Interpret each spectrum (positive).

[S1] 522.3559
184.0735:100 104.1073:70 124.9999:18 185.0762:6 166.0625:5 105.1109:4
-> Level 3: LPC 18:1 | C26H52NO7P | [M+H]+. It comes off at 37.8 min.
Annotated peaks: 104.1073 C5H14NO+ | 124.9999 C2H6O4P+ | 166.0625 C5H13NO3P+ | 184.0735 C5H15NO4P+

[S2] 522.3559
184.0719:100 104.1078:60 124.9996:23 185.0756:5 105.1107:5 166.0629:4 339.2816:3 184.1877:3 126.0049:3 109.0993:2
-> LPC 18:1, C26H52NO7P, [M+H]+; lysophosphatidylcholine by its class-specific fragments. It comes off at 38.3 min.
Annotated peaks: 104.1078 C5H14NO+ | 124.9996 C2H6O4P+

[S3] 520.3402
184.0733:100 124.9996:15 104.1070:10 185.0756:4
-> Lipid: LPC 18:2 (C26H50NO7P, [M+H]+). The chain is known only by its carbons and double bonds. It comes off at 36.9 min.
Annotated peaks: 104.1070 C5H14NO+ | 124.9996 C2H6O4P+ | 184.0733 C5H15NO4P+

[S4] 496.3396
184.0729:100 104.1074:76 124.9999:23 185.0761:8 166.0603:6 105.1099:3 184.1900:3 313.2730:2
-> lysophosphatidylcholine; LPC 16:0; C24H50NO7P; [M+H]+. It comes off at 38.1 min.
Annotated peaks: 104.1074 C5H14NO+ | 124.9999 C2H6O4P+ | 184.0729 C5H15NO4P+

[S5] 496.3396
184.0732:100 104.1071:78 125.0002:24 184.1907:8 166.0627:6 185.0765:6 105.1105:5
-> Fragments are those of a lysophosphatidylcholine. Mass fits LPC 16:0, C24H50NO7P, as [M+H]+. It comes off at 37.2 min.
Annotated peaks: 104.1071 C5H14NO+ | 125.0002 C2H6O4P+ | 166.0627 C5H13NO3P+ | 184.0732 C5H15NO4P+

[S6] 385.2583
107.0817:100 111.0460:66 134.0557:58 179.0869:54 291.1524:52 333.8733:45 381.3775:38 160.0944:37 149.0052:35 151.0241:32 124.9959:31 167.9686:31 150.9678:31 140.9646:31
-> Unassigned. It comes off at 38.0 min.

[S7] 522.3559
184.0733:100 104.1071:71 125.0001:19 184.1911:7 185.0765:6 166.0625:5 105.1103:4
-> Level 3: LPC 18:1 | C26H52NO7P | [M+H]+. It comes off at 37.3 min.
Annotated peaks: 104.1071 C5H14NO+ | 125.0001 C2H6O4P+ | 166.0625 C5H13NO3P+ | 184.0733 C5H15NO4P+

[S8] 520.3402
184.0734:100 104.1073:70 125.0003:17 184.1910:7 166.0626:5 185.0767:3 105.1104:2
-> Level 3: LPC 18:2 | C26H50NO7P | [M+H]+. It comes off at 37.4 min.
Annotated peaks: 104.1073 C5H14NO+ | 125.0003 C2H6O4P+ | 166.0626 C5H13NO3P+ | 184.0734 C5H15NO4P+

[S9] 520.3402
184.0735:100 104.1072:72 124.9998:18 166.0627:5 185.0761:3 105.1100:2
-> Lipid: LPC 18:2 (C26H50NO7P, [M+H]+). It comes off at 37.8 min.
Annotated peaks: 104.1072 C5H14NO+ | 124.9998 C2H6O4P+ | 166.0627 C5H13NO3P+ | 184.0735 C5H15NO4P+

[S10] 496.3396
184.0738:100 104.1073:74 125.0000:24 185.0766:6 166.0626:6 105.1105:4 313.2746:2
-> Fragments are those of a lysophosphatidylcholine. Mass fits LPC 16:0, C24H50NO7P, as [M+H]+. It comes off at 37.7 min.
Annotated peaks: 104.1073 C5H14NO+ | 125.0000 C2H6O4P+ | 166.0626 C5H13NO3P+ | 184.0738 C5H15NO4P+

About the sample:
Listed for the study as a whole: rat, mouse
Instrument: 6530 QTOF/MS
Preparation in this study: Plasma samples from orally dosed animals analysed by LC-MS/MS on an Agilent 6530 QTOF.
Sample metadata: material: plasma
Data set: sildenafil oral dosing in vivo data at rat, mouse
